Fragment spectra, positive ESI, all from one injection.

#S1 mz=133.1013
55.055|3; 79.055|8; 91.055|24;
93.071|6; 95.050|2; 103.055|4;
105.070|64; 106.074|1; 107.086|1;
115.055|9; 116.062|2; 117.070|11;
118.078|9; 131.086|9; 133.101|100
Composition C10H13+; not identified further. Class: Benzene and substituted derivatives. CE 27.5.
Peaks:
- 55.055: C4H7+
- 79.055: C6H7+
- 91.055: C7H7+
- 93.071: C7H9+
- 103.055: C8H7+
- 105.070: C8H9+
- 117.070: C9H9+
- 118.078: C9H10+•
- 133.101: precursor

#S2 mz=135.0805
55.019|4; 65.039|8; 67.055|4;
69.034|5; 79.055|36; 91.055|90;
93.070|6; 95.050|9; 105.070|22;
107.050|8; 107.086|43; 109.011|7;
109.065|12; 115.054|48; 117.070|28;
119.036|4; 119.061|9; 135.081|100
Composition C9H11O+; not identified further. CE 27.5.
Peaks:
- 55.019: C3H3O+
- 65.039: C5H5+
- 69.034: C4H5O+
- 79.055: C6H7+
- 91.055: C7H7+
- 93.070: C7H9+
- 95.050: C6H7O+
- 105.070: C8H9+
- 107.050: C7H7O+
- 107.086: C8H11+
- 109.065: C7H9O+
- 117.070: C9H9+
- 135.081: precursor

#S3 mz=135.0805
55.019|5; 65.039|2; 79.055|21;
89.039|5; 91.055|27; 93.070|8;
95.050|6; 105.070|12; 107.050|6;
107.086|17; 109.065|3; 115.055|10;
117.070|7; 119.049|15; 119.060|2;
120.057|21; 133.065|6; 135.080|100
Composition C9H11O+; not identified further. CE 27.5.
Peaks:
- 55.019: C3H3O+
- 65.039: C5H5+
- 79.055: C6H7+
- 89.039: C7H5+
- 91.055: C7H7+
- 93.070: C7H9+
- 95.050: C6H7O+
- 105.070: C8H9+
- 107.050: C7H7O+
- 107.086: C8H11+
- 109.065: C7H9O+
- 117.070: C9H9+
- 119.049: C8H7O+
- 120.057: C8H8O+•
- 135.080: precursor

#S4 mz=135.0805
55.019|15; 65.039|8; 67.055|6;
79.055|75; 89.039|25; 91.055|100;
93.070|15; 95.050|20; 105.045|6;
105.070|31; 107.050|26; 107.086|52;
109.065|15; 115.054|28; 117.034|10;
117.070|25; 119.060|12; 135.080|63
Composition C9H11O+; not identified further. CE 27.5.
Peaks:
- 55.019: C3H3O+
- 65.039: C5H5+
- 67.055: C5H7+
- 79.055: C6H7+
- 89.039: C7H5+
- 91.055: C7H7+
- 93.070: C7H9+
- 95.050: C6H7O+
- 105.070: C8H9+
- 107.050: C7H7O+
- 107.086: C8H11+
- 109.065: C7H9O+
- 117.070: C9H9+
- 135.080: precursor

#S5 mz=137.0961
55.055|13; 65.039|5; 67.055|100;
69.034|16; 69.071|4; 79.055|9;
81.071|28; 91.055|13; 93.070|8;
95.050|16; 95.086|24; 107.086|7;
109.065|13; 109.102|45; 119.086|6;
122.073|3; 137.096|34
Composition C9H13O+; not identified further. CE 27.5.
Peaks:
- 55.055: C4H7+
- 65.039: C5H5+
- 67.055: C5H7+
- 69.034: C4H5O+
- 69.071: C5H9+
- 79.055: C6H7+
- 81.071: C6H9+
- 91.055: C7H7+
- 93.070: C7H9+
- 95.050: C6H7O+
- 95.086: C7H11+
- 107.086: C8H11+
- 109.065: C7H9O+
- 109.102: C8H13+
- 119.086: C9H11+
- 137.096: precursor

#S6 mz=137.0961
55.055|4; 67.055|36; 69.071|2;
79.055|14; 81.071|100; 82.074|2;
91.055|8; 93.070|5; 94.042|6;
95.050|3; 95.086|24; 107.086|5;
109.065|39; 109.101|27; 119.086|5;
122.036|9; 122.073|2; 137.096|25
Composition C9H13O+; not identified further. CE 27.5.
Peaks:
- 67.055: C5H7+
- 79.055: C6H7+
- 81.071: C6H9+
- 91.055: C7H7+
- 93.070: C7H9+
- 95.086: C7H11+
- 107.086: C8H11+
- 109.065: C7H9O+
- 109.101: C8H13+
- 119.086: C9H11+
- 137.096: precursor

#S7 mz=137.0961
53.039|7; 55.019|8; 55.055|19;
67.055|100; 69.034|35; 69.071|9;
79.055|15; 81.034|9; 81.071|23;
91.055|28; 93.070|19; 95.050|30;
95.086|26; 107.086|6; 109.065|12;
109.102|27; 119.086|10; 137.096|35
Composition C9H13O+; not identified further. CE 27.5.
Peaks:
- 53.039: C4H5+
- 55.019: C3H3O+
- 55.055: C4H7+
- 67.055: C5H7+
- 69.034: C4H5O+
- 69.071: C5H9+
- 79.055: C6H7+
- 81.034: C5H5O+
- 81.071: C6H9+
- 91.055: C7H7+
- 93.070: C7H9+
- 95.050: C6H7O+
- 95.086: C7H11+
- 107.086: C8H11+
- 109.065: C7H9O+
- 109.102: C8H13+
- 119.086: C9H11+
- 137.096: precursor

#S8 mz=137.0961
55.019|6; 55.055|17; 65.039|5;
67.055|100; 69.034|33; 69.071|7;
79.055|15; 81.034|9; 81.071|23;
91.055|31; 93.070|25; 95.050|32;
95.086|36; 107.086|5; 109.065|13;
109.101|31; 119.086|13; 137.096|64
Composition C9H13O+; not identified further. CE 27.5.
Peaks:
- 55.019: C3H3O+
- 55.055: C4H7+
- 65.039: C5H5+
- 67.055: C5H7+
- 69.034: C4H5O+
- 69.071: C5H9+
- 79.055: C6H7+
- 81.034: C5H5O+
- 81.071: C6H9+
- 91.055: C7H7+
- 93.070: C7H9+
- 95.050: C6H7O+
- 95.086: C7H11+
- 107.086: C8H11+
- 109.065: C7H9O+
- 109.101: C8H13+
- 119.086: C9H11+
- 137.096: precursor

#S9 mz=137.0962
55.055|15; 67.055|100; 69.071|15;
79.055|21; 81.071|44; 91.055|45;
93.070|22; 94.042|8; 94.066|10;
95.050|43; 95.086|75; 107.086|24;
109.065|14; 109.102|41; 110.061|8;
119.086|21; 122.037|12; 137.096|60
Composition C9H13O+; not identified further. CE 27.5.
Peaks:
- 55.055: C4H7+
- 67.055: C5H7+
- 69.071: C5H9+
- 79.055: C6H7+
- 81.071: C6H9+
- 91.055: C7H7+
- 93.070: C7H9+
- 95.050: C6H7O+
- 95.086: C7H11+
- 107.086: C8H11+
- 109.065: C7H9O+
- 109.102: C8H13+
- 119.086: C9H11+
- 137.096: precursor

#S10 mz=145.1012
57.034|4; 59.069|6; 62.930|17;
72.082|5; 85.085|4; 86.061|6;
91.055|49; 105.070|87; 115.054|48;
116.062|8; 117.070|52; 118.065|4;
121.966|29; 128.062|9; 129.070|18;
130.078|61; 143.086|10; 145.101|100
Composition C11H13+; not identified further. CE 27.5.
Peaks:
- 91.055: C7H7+
- 105.070: C8H9+
- 115.054: C9H7+
- 117.070: C9H9+
- 129.070: C10H9+
- 130.078: C10H10+•
- 145.101: precursor

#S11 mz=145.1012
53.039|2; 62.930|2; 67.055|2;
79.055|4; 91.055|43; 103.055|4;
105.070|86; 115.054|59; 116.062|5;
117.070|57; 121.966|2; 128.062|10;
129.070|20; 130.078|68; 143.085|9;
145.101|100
Composition C11H13+; not identified further. CE 27.5.
Peaks:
- 79.055: C6H7+
- 91.055: C7H7+
- 103.055: C8H7+
- 105.070: C8H9+
- 115.054: C9H7+
- 117.070: C9H9+
- 129.070: C10H9+
- 130.078: C10H10+•
- 145.101: precursor

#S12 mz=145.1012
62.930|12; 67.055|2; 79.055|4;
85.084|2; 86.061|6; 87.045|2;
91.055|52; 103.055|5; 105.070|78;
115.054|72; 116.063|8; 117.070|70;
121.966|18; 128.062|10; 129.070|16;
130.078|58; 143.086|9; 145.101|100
Composition C11H13+; not identified further. CE 27.5.
Peaks:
- 79.055: C6H7+
- 91.055: C7H7+
- 103.055: C8H7+
- 105.070: C8H9+
- 115.054: C9H7+
- 117.070: C9H9+
- 129.070: C10H9+
- 130.078: C10H10+•
- 145.101: precursor

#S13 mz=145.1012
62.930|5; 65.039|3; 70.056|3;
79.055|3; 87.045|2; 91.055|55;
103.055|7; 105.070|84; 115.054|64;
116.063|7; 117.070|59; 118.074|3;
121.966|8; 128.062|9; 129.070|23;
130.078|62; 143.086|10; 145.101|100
Composition C11H13+; not identified further. CE 27.5.
Peaks:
- 91.055: C7H7+
- 103.055: C8H7+
- 105.070: C8H9+
- 115.054: C9H7+
- 117.070: C9H9+
- 129.070: C10H9+
- 130.078: C10H10+•
- 145.101: precursor

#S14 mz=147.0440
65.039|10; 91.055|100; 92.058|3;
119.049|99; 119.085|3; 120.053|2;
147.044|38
Composition C9H7O2+; not identified further. CE 27.5.
Peaks:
- 65.039: C5H5+
- 91.055: C7H7+
- 119.049: C8H7O+
- 147.044: precursor

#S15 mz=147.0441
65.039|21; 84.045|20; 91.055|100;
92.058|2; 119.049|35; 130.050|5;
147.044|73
Composition C9H7O2+; not identified further. CE 27.5.
Peaks:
- 65.039: C5H5+
- 91.055: C7H7+
- 119.049: C8H7O+
- 147.044: precursor

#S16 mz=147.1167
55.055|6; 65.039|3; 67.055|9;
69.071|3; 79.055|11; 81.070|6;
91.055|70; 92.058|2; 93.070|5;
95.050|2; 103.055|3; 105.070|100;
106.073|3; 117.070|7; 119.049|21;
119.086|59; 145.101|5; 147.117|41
Composition C11H15+; not identified further. CE 27.5.
Peaks:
- 55.055: C4H7+
- 67.055: C5H7+
- 79.055: C6H7+
- 81.070: C6H9+
- 91.055: C7H7+
- 93.070: C7H9+
- 105.070: C8H9+
- 117.070: C9H9+
- 119.086: C9H11+
- 147.117: precursor

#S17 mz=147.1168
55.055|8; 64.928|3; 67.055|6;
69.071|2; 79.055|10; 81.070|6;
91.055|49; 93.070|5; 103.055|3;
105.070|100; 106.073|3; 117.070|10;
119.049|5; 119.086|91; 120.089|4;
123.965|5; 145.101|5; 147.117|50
Composition C11H15+; not identified further. CE 27.5.
Peaks:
- 55.055: C4H7+
- 67.055: C5H7+
- 79.055: C6H7+
- 81.070: C6H9+
- 91.055: C7H7+
- 93.070: C7H9+
- 105.070: C8H9+
- 117.070: C9H9+
- 119.086: C9H11+
- 147.117: precursor

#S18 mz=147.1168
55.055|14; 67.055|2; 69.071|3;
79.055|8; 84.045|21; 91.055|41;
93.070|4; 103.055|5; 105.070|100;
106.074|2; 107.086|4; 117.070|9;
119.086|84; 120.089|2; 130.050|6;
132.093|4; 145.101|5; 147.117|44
Composition C11H15+; not identified further. CE 27.5.
Peaks:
- 55.055: C4H7+
- 79.055: C6H7+
- 91.055: C7H7+
- 103.055: C8H7+
- 105.070: C8H9+
- 107.086: C8H11+
- 117.070: C9H9+
- 119.086: C9H11+
- 147.117: precursor

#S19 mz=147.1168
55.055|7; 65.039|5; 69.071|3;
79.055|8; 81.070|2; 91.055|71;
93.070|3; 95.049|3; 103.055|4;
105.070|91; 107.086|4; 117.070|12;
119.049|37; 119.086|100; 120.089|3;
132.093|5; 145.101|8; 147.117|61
Composition C11H15+; not identified further. CE 27.5.
Peaks:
- 55.055: C4H7+
- 65.039: C5H5+
- 79.055: C6H7+
- 91.055: C7H7+
- 105.070: C8H9+
- 107.086: C8H11+
- 117.070: C9H9+
- 119.086: C9H11+
- 147.117: precursor

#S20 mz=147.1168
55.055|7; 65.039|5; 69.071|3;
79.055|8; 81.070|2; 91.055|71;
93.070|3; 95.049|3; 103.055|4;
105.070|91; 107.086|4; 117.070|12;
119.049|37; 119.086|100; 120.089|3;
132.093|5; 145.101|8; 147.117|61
Composition C11H15+; not identified further. CE 27.5.
Peaks:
- 55.055: C4H7+
- 65.039: C5H5+
- 79.055: C6H7+
- 91.055: C7H7+
- 105.070: C8H9+
- 107.086: C8H11+
- 117.070: C9H9+
- 119.086: C9H11+
- 147.117: precursor

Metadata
Study organism: Leonurus japonicus
Acquired on: Q Exactive
Dataset: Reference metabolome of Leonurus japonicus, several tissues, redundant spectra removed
